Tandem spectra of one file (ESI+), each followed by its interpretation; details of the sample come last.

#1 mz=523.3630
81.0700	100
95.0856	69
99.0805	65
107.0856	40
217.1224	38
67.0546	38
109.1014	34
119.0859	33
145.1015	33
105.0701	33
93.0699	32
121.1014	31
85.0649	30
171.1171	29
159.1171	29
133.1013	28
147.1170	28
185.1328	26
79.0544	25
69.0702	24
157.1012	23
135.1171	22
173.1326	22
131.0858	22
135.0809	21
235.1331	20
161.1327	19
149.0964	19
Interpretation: Tentative composition C30H51O7+. This ion alone may not settle the call. tR 4.4 min.
Peaks:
  67.0546 C5H7+
  69.0702 C5H9+
  79.0544 C6H7+
  81.0700 C6H9+
  85.0649 C5H9O+
  93.0699 C7H9+
  95.0856 C7H11+
  99.0805 C6H11O+
  105.0701 C8H9+
  107.0856 C8H11+
  109.1014 C8H13+
  119.0859 C9H11+
  121.1014 C9H13+
  131.0858 C10H11+
  133.1013 C10H13+
  135.0809 C9H11O+
  135.1171 C10H15+
  145.1015 C11H13+
  147.1170 C11H15+
  149.0964 C10H13O+
  157.1012 C12H13+
  159.1171 C12H15+
  161.1327 C12H17+
  171.1171 C13H15+
  173.1326 C13H17+
  185.1328 C14H17+
  217.1224 C14H17O2+
  235.1331 C14H19O3+

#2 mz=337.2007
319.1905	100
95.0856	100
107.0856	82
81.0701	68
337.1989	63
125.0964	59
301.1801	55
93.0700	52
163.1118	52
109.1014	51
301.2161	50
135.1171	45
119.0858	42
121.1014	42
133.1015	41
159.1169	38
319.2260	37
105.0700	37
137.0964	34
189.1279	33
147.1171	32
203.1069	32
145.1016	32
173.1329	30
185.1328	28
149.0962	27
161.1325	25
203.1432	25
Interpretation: Unassigned. tR 4.4 min.

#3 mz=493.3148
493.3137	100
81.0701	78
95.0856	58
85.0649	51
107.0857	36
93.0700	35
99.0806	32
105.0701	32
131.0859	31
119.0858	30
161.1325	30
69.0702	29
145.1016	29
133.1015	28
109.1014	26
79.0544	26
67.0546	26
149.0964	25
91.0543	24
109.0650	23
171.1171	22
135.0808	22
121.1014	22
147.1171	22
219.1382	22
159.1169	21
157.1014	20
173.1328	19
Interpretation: Level 4: C28H44O7 | [M+H]+. tR 4.5 min.
Peaks:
  67.0546 C5H7+
  69.0702 C5H9+
  79.0544 C6H7+
  81.0701 C6H9+
  85.0649 C5H9O+
  91.0543 C7H7+
  93.0700 C7H9+
  95.0856 C7H11+
  99.0806 C6H11O+
  105.0701 C8H9+
  107.0857 C8H11+
  109.0650 C7H9O+
  109.1014 C8H13+
  119.0858 C9H11+
  121.1014 C9H13+
  131.0859 C10H11+
  133.1015 C10H13+
  135.0808 C9H11O+
  145.1016 C11H13+
  147.1171 C11H15+
  149.0964 C10H13O+
  157.1014 C12H13+
  159.1169 C12H15+
  161.1325 C12H17+
  171.1171 C13H15+
  173.1328 C13H17+
  219.1382 C14H19O2+
  493.3137 C28H45O7+ precursor

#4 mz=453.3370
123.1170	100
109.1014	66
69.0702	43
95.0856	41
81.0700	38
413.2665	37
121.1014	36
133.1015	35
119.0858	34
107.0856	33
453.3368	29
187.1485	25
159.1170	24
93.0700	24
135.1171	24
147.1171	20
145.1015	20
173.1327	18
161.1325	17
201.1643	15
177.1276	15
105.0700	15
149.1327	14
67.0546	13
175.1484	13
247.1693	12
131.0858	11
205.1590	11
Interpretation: Composition C30H45O3+; not identified further. Likely class: Prenol lipids. tR 4.5 min.
Peaks:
  67.0546 C5H7+
  69.0702 C5H9+
  81.0700 C6H9+
  93.0700 C7H9+
  95.0856 C7H11+
  105.0700 C8H9+
  107.0856 C8H11+
  109.1014 C8H13+
  119.0858 C9H11+
  121.1014 C9H13+
  123.1170 C9H15+
  131.0858 C10H11+
  133.1015 C10H13+
  135.1171 C10H15+
  145.1015 C11H13+
  147.1171 C11H15+
  149.1327 C11H17+
  159.1170 C12H15+
  161.1325 C12H17+
  173.1327 C13H17+
  175.1484 C13H19+
  177.1276 C12H17O+
  187.1485 C14H19+
  201.1643 C15H21+
  205.1590 C14H21O+
  247.1693 C16H23O2+
  453.3368 C30H45O3+ precursor

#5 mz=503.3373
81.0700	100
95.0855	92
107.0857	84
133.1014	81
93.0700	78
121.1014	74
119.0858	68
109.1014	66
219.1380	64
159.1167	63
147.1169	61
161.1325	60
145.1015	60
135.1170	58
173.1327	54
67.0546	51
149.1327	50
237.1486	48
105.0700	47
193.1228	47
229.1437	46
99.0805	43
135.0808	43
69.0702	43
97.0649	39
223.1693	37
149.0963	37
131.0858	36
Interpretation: Level 3: related to the [M+H]+ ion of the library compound, CC1(C(=O)O)CCC2(C)CCC3(C)C(=C2C1)CC(=O)C1C2(C)CCC(=O)C(C)(C)C2CCC13C, with +H2O2 (+34.0055 Da). So [M+H]+ of C30H46O6. The scaffold is a hypothesis. tR 4.5 min.
Peaks:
  67.0546 C5H7+
  69.0702 C5H9+
  81.0700 C6H9+
  93.0700 C7H9+
  95.0855 C7H11+
  105.0700 C8H9+
  107.0857 C8H11+
  109.1014 C8H13+
  119.0858 C9H11+
  121.1014 C9H13+
  131.0858 C10H11+
  133.1014 C10H13+
  135.0808 C9H11O+
  135.1170 C10H15+
  145.1015 C11H13+
  147.1169 C11H15+
  149.0963 C10H13O+
  149.1327 C11H17+
  159.1167 C12H15+
  161.1325 C12H17+
  173.1327 C13H17+
  193.1228 C12H17O2+
  223.1693 C14H23O2+

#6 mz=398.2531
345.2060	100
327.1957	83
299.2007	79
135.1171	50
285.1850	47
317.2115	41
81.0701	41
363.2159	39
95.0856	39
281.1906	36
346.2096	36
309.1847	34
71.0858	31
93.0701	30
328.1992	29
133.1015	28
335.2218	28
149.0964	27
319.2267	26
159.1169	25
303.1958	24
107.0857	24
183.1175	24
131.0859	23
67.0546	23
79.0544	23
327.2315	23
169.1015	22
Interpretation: Likely formula C21H32O6 ([M+NH4]+, ion C21H36NO6+). tR 4.5 min.
Peaks:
  67.0546 C5H7+
  71.0858 C5H11+
  79.0544 C6H7+
  81.0701 C6H9+
  93.0701 C7H9+
  95.0856 C7H11+
  107.0857 C8H11+
  131.0859 C10H11+
  133.1015 C10H13+
  135.1171 C10H15+
  149.0964 C10H13O+
  159.1169 C12H15+
  169.1015 C13H13+
  183.1175 C14H15+
  281.1906 C20H25O+
  285.1850 C19H25O2+
  299.2007 C20H27O2+
  303.1958 C19H27O3+
  309.1847 C21H25O2+
  317.2115 C20H29O3+
  319.2267 C20H31O3+
  327.1957 C21H27O3+
  335.2218 C20H31O4+
  345.2060 C21H29O4+
  363.2159 C21H31O5+

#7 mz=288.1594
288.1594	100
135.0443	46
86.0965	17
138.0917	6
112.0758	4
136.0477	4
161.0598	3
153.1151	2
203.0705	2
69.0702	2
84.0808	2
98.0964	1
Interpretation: C17H21NO3, seen as [M+H]+. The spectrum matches Piperanine, O=C(C=CCCc1ccc2c(c1)OCO2)N1CCCCC1 (MSI level 2). Compound class: Organoheterocyclic compounds > Benzodioxoles. tR 4.6 min.
Peaks:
  69.0702 C5H9+
  84.0808 C5H10N+ tetrahydropyridinium (piperidine type)
  86.0965 C5H12N+
  98.0964 C6H12N+
  112.0758 C6H10NO+
  135.0443 C8H7O2+ methylenedioxybenzyl or methoxybenzoyl
  138.0917 C8H12NO+
  161.0598 C10H9O2+
  203.0705 C12H11O3+
  288.1594 C17H22NO3+ precursor

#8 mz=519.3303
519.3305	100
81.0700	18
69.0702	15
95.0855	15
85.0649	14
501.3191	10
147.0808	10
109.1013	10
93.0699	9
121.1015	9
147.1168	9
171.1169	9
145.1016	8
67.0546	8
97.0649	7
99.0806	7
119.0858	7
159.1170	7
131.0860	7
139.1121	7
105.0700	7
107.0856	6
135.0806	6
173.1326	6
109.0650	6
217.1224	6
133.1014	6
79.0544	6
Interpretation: Tentative composition C30H47O7+. tR 4.6 min.
Possible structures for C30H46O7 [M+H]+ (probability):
  Cucurbitacin F, CC(C)(O)C=CC(=O)C(C)(O)C1C(O)CC2(C)C3CC=C4C(CC(O)C(O)C4(C)C)C3(C)C(=O)CC12C, p=10%
  other, p=90%
Peaks:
  67.0546 C5H7+
  69.0702 C5H9+
  79.0544 C6H7+
  81.0700 C6H9+
  85.0649 C5H9O+
  93.0699 C7H9+
  95.0855 C7H11+
  97.0649 C6H9O+
  99.0806 C6H11O+
  105.0700 C8H9+
  107.0856 C8H11+
  109.0650 C7H9O+
  109.1013 C8H13+
  119.0858 C9H11+
  121.1015 C9H13+
  131.0860 C10H11+
  133.1014 C10H13+
  135.0806 C9H11O+
  139.1121 C9H15O+
  145.1016 C11H13+
  147.0808 C10H11O+
  147.1168 C11H15+
  159.1170 C12H15+
  171.1169 C13H15+
  173.1326 C13H17+
  217.1224 C14H17O2+
  519.3305 C30H47O7+ precursor

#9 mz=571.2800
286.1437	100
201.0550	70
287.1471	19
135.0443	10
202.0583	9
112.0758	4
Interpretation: Composition C34H39N2O6+; not identified further. Likely class: Benzodioxoles. tR 4.6 min.
Peaks:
  112.0758 C6H10NO+
  135.0443 C8H7O2+
  201.0550 C12H9O3+
  286.1437 C17H20NO3+

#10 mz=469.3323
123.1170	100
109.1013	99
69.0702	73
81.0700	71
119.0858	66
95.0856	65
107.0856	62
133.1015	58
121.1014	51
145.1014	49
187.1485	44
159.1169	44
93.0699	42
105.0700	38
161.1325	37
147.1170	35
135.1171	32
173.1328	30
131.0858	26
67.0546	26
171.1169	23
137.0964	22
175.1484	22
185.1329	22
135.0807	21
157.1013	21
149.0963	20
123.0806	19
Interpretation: Composition C30H45O4+; not identified further. Likely class: Prenol lipids. tR 4.6 min.
Peaks:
  67.0546 C5H7+
  69.0702 C5H9+
  81.0700 C6H9+
  93.0699 C7H9+
  95.0856 C7H11+
  105.0700 C8H9+
  107.0856 C8H11+
  109.1013 C8H13+
  119.0858 C9H11+
  121.1014 C9H13+
  123.0806 C8H11O+
  123.1170 C9H15+
  131.0858 C10H11+
  133.1015 C10H13+
  135.0807 C9H11O+
  135.1171 C10H15+
  137.0964 C9H13O+
  145.1014 C11H13+
  147.1170 C11H15+
  149.0963 C10H13O+
  157.1013 C12H13+
  159.1169 C12H15+
  161.1325 C12H17+
  171.1169 C13H15+
  173.1328 C13H17+
  175.1484 C13H19+
  185.1329 C14H17+
  187.1485 C14H19+

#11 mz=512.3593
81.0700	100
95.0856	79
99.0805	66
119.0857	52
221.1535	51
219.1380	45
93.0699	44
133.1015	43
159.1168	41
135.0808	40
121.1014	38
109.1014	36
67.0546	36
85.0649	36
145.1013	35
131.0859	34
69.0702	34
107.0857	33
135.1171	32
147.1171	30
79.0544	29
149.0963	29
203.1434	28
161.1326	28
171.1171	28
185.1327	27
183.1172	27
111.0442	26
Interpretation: Likely formula C28H46O7 ([M+NH4]+, ion C28H50NO7+). tR 4.7 min.
Possible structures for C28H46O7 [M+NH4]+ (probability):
  Pladienolide A, CCC(O)C(C)C1OC1CC(C)C=CC=C(C)C1OC(=O)CC(O)CCC(C)(O)C(O)C=CC1C, p=11%
  CCC(O)C(C)C1OC1CC(C)C=CC=CC1OC(=O)C(C)C(O)CCC(C)(O)C(O)C=CC1C, p=11%
  CC=CCCC(O)C1CCC(C(O)CCCCCC(=O)CCCCC2CC(CC(C)=O)C(=O)O2)O1, p=5%
  other, p=73%
Peaks:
  67.0546 C5H7+
  69.0702 C5H9+
  79.0544 C6H7+
  81.0700 C6H9+
  85.0649 C5H9O+
  93.0699 C7H9+
  95.0856 C7H11+
  99.0805 C6H11O+
  107.0857 C8H11+
  109.1014 C8H13+
  111.0442 C6H7O2+
  119.0857 C9H11+
  121.1014 C9H13+
  131.0859 C10H11+
  133.1015 C10H13+
  135.0808 C9H11O+
  135.1171 C10H15+
  145.1013 C11H13+
  147.1171 C11H15+
  149.0963 C10H13O+
  159.1168 C12H15+
  161.1326 C12H17+
  171.1171 C13H15+
  183.1172 C14H15+
  185.1327 C14H17+
  203.1434 C14H19O+
  219.1380 C14H19O2+
  221.1535 C14H21O2+

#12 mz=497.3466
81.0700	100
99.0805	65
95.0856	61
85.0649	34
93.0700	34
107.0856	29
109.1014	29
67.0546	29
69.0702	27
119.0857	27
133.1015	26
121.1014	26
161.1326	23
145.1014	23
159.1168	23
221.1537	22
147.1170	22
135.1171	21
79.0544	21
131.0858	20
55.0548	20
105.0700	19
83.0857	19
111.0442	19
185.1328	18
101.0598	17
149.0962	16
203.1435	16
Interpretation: Tentative composition C28H49O7+. This ion alone may not settle the call. tR 4.7 min.
Peaks:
  55.0548 C4H7+
  67.0546 C5H7+
  69.0702 C5H9+
  79.0544 C6H7+
  81.0700 C6H9+
  83.0857 C6H11+
  85.0649 C5H9O+
  93.0700 C7H9+
  95.0856 C7H11+
  99.0805 C6H11O+
  101.0598 C5H9O2+
  105.0700 C8H9+
  107.0856 C8H11+
  109.1014 C8H13+
  111.0442 C6H7O2+
  119.0857 C9H11+
  121.1014 C9H13+
  131.0858 C10H11+
  133.1015 C10H13+
  135.1171 C10H15+
  145.1014 C11H13+
  147.1170 C11H15+
  149.0962 C10H13O+
  159.1168 C12H15+
  161.1326 C12H17+
  185.1328 C14H17+
  203.1435 C14H19O+
  221.1537 C14H21O2+

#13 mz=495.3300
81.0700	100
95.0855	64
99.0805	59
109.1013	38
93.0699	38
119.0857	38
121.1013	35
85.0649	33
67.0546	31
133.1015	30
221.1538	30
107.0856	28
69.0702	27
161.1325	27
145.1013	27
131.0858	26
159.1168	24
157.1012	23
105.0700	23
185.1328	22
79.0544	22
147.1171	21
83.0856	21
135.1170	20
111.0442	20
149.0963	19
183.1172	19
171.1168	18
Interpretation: Composition C28H47O7+; not identified further. tR 4.7 min.
Possible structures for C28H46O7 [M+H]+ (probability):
  Pladienolide A, CCC(O)C(C)C1OC1CC(C)C=CC=C(C)C1OC(=O)CC(O)CCC(C)(O)C(O)C=CC1C, p=10%
  CCC(O)C(C)C1OC1CC(C)C=CC=CC1OC(=O)C(C)C(O)CCC(C)(O)C(O)C=CC1C, p=7%
  CCC(O)C(C)C1OC1CC(C)(O)C=CC=C(C)C1OC(=O)CC(O)CCC(C)(O)CC=CC1C, p=4%
  CCC(O)C(C)C1OC1CC(C)C=CC=C(C)C1OC(=O)CC(O)CCC(C)(O)CCC(=O)C1C, p=3%
  other, p=76%
Peaks:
  67.0546 C5H7+
  69.0702 C5H9+
  79.0544 C6H7+
  81.0700 C6H9+
  83.0856 C6H11+
  85.0649 C5H9O+
  93.0699 C7H9+
  95.0855 C7H11+
  99.0805 C6H11O+
  105.0700 C8H9+
  107.0856 C8H11+
  109.1013 C8H13+
  111.0442 C6H7O2+
  119.0857 C9H11+
  121.1013 C9H13+
  131.0858 C10H11+
  133.1015 C10H13+
  135.1170 C10H15+
  145.1013 C11H13+
  147.1171 C11H15+
  149.0963 C10H13O+
  157.1012 C12H13+
  159.1168 C12H15+
  161.1325 C12H17+
  171.1168 C13H15+
  183.1172 C14H15+
  185.1328 C14H17+
  221.1538 C14H21O2+

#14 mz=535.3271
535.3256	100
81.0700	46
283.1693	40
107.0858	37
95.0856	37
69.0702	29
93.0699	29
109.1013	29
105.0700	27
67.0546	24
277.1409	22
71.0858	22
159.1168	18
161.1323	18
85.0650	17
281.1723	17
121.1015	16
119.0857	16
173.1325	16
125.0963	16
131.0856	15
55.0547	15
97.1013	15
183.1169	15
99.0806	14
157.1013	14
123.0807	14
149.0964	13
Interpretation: Composition C30H47O8+; not identified further. tR 4.7 min.
Peaks:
  55.0547 C4H7+
  67.0546 C5H7+
  69.0702 C5H9+
  71.0858 C5H11+
  81.0700 C6H9+
  85.0650 C5H9O+
  93.0699 C7H9+
  95.0856 C7H11+
  97.1013 C7H13+
  99.0806 C6H11O+
  105.0700 C8H9+
  107.0858 C8H11+
  109.1013 C8H13+
  119.0857 C9H11+
  121.1015 C9H13+
  123.0807 C8H11O+
  125.0963 C8H13O+
  131.0856 C10H11+
  149.0964 C10H13O+
  157.1013 C12H13+
  159.1168 C12H15+
  161.1323 C12H17+
  173.1325 C13H17+
  183.1169 C14H15+
  283.1693 C19H23O2+
  535.3256 C30H47O8+ precursor

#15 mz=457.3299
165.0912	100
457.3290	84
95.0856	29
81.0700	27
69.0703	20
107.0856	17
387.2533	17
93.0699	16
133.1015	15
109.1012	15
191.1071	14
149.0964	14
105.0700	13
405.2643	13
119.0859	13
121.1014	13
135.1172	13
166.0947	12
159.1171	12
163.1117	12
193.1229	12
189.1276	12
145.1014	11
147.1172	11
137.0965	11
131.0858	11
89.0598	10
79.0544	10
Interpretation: Likely formula C27H46O4 ([M+Na]+, ion C27H46NaO4+). tR 4.8 min.
Peaks:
  69.0703 C5H9+
  79.0544 C6H7+
  81.0700 C6H9+
  93.0699 C7H9+
  95.0856 C7H11+
  105.0700 C8H9+
  107.0856 C8H11+
  109.1012 C8H13+
  119.0859 C9H11+
  121.1014 C9H13+
  131.0858 C10H11+
  133.1015 C10H13+
  135.1172 C10H15+
  137.0965 C9H13O+
  145.1014 C11H13+
  147.1172 C11H15+
  149.0964 C10H13O+
  159.1171 C12H15+
  163.1117 C11H15O+
  165.0912 C10H13O2+
  189.1276 C13H17O+
  191.1071 C12H15O2+
  193.1229 C12H17O2+
  457.3290 C27H46NaO4+ precursor

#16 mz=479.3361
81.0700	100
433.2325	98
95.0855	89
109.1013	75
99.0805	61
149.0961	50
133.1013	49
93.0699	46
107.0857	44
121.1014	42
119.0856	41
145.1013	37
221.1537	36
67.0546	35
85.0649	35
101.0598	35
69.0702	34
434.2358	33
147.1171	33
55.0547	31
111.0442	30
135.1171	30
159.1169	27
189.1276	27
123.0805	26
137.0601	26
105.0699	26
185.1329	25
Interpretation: Composition C28H47O6+; not identified further. tR 4.8 min.
Peaks:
  55.0547 C4H7+
  67.0546 C5H7+
  69.0702 C5H9+
  81.0700 C6H9+
  85.0649 C5H9O+
  93.0699 C7H9+
  95.0855 C7H11+
  99.0805 C6H11O+
  101.0598 C5H9O2+
  105.0699 C8H9+
  107.0857 C8H11+
  109.1013 C8H13+
  111.0442 C6H7O2+
  119.0856 C9H11+
  121.1014 C9H13+
  123.0805 C8H11O+
  133.1013 C10H13+
  135.1171 C10H15+
  137.0601 C8H9O2+
  145.1013 C11H13+
  147.1171 C11H15+
  149.0961 C10H13O+
  159.1169 C12H15+
  185.1329 C14H17+
  189.1276 C13H17O+
  221.1537 C14H21O2+

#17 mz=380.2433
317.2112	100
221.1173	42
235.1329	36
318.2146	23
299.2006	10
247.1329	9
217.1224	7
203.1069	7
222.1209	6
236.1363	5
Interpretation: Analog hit: methyl (4aR)-5,6-dihydroxy-1,1-dimethyl-7-propan-2-yl-2,3,4,9,10,10a-hexahydrophenanthrene-4a-carboxylate | COC(=O)C12CCCC(C)(C)C1CCc1cc(C(C)C)c(O)c(O)c12 | [M+NH4]+ | delta +15.9949 | +O. That gives C21H30O5 ([M+NH4]+). The scaffold is a hypothesis. tR 4.8 min.
Peaks:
  203.1069 C13H15O2+
  217.1224 C14H17O2+
  221.1173 C13H17O3+
  235.1329 C14H19O3+
  247.1329 C15H19O3+
  317.2112 C20H29O3+

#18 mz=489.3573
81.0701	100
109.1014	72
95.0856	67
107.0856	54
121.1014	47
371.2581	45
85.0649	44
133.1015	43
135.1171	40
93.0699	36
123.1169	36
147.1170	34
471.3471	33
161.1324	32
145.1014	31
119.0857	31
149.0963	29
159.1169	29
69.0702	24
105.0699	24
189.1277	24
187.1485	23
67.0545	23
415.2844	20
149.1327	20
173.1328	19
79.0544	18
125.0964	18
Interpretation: Composition C30H49O5+; not identified further. Likely class: Prenol lipids. tR 4.8 min.
Peaks:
  67.0545 C5H7+
  69.0702 C5H9+
  79.0544 C6H7+
  81.0701 C6H9+
  85.0649 C5H9O+
  93.0699 C7H9+
  95.0856 C7H11+
  105.0699 C8H9+
  107.0856 C8H11+
  109.1014 C8H13+
  119.0857 C9H11+
  121.1014 C9H13+
  123.1169 C9H15+
  125.0964 C8H13O+
  133.1015 C10H13+
  135.1171 C10H15+
  145.1014 C11H13+
  147.1170 C11H15+
  149.0963 C10H13O+
  149.1327 C11H17+
  159.1169 C12H15+
  161.1324 C12H17+
  173.1328 C13H17+
  187.1485 C14H19+
  189.1277 C13H17O+
  371.2581 C24H35O3+
  415.2844 C26H39O4+
  471.3471 C30H47O4+

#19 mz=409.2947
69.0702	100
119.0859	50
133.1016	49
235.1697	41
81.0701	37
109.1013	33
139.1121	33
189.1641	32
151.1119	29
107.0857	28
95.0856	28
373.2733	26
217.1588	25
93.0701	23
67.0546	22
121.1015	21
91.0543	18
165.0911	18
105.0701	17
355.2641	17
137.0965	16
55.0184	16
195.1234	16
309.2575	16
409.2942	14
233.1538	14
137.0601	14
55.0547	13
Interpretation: Tentative composition C24H41O5+. tR 4.8 min.
Peaks:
  55.0184 C3H3O+
  55.0547 C4H7+
  67.0546 C5H7+
  69.0702 C5H9+
  81.0701 C6H9+
  91.0543 C7H7+
  93.0701 C7H9+
  95.0856 C7H11+
  105.0701 C8H9+
  107.0857 C8H11+
  109.1013 C8H13+
  119.0859 C9H11+
  121.1015 C9H13+
  133.1016 C10H13+
  137.0601 C8H9O2+
  137.0965 C9H13O+
  139.1121 C9H15O+
  151.1119 C10H15O+
  165.0911 C10H13O2+
  189.1641 C14H21+
  195.1234 C8H19O5+
  217.1588 C15H21O+
  233.1538 C15H21O2+
  235.1697 C15H23O2+
  309.2575 C23H33+
  355.2641 C24H35O2+
  373.2733 C24H37O3+
  409.2942 C24H41O5+ precursor

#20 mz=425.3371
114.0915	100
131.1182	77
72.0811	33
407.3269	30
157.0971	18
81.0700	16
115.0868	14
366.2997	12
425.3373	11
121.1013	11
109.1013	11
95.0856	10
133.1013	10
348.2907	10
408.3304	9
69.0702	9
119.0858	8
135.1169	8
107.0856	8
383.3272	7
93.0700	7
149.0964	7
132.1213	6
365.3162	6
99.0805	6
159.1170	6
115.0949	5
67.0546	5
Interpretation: Tentative composition C24H45N2O4+. This ion alone may not settle the call. tR 4.9 min.
Peaks:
  67.0546 C5H7+
  69.0702 C5H9+
  72.0811 C4H10N+
  81.0700 C6H9+
  93.0700 C7H9+
  95.0856 C7H11+
  99.0805 C6H11O+
  107.0856 C8H11+
  109.1013 C8H13+
  114.0915 C6H12NO+
  115.0868 C5H11N2O+
  119.0858 C9H11+
  121.1013 C9H13+
  131.1182 C6H15N2O+
  133.1013 C10H13+
  135.1169 C10H15+
  149.0964 C10H13O+
  157.0971 C7H13N2O2+
  159.1170 C12H15+
  348.2907 C22H38NO2+
  365.3162 C22H41N2O2+
  366.2997 C22H40NO3+
  383.3272 C22H43N2O3+
  407.3269 C24H43N2O3+
  425.3373 C24H45N2O4+ precursor

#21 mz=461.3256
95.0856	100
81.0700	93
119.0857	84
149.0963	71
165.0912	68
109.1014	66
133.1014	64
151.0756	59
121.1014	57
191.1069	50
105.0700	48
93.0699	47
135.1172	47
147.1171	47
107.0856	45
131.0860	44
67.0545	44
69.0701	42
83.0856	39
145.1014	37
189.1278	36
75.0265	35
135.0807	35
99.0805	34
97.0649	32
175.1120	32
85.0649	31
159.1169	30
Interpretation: Composition C28H45O5+; not identified further. tR 5.0 min.
Peaks:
  67.0545 C5H7+
  69.0701 C5H9+
  81.0700 C6H9+
  83.0856 C6H11+
  85.0649 C5H9O+
  93.0699 C7H9+
  95.0856 C7H11+
  97.0649 C6H9O+
  99.0805 C6H11O+
  105.0700 C8H9+
  107.0856 C8H11+
  109.1014 C8H13+
  119.0857 C9H11+
  121.1014 C9H13+
  131.0860 C10H11+
  133.1014 C10H13+
  135.0807 C9H11O+
  135.1172 C10H15+
  145.1014 C11H13+
  147.1171 C11H15+
  149.0963 C10H13O+
  151.0756 C9H11O2+
  159.1169 C12H15+
  165.0912 C10H13O2+
  175.1120 C12H15O+
  189.1278 C13H17O+
  191.1069 C12H15O2+

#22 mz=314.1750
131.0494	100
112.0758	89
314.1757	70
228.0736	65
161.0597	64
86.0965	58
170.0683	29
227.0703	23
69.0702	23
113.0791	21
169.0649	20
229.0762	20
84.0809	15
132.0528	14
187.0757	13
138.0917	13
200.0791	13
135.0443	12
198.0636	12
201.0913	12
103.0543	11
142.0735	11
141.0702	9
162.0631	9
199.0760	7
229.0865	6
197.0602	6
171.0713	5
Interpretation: Composition C19H24NO3+; not identified further. Likely class: Benzodioxoles. tR 5.0 min.
Peaks:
  69.0702 C5H9+
  84.0809 C5H10N+
  86.0965 C5H12N+
  103.0543 C8H7+
  112.0758 C6H10NO+
  131.0494 C9H7O+
  135.0443 C8H7O2+
  138.0917 C8H12NO+
  141.0702 C11H9+
  161.0597 C10H9O2+
  169.0649 C12H9O+
  187.0757 C12H11O2+
  197.0602 C13H9O2+
  199.0760 C13H11O2+
  201.0913 C13H13O2+
  227.0703 C14H11O3+
  229.0865 C14H13O3+
  314.1757 C19H24NO3+ precursor
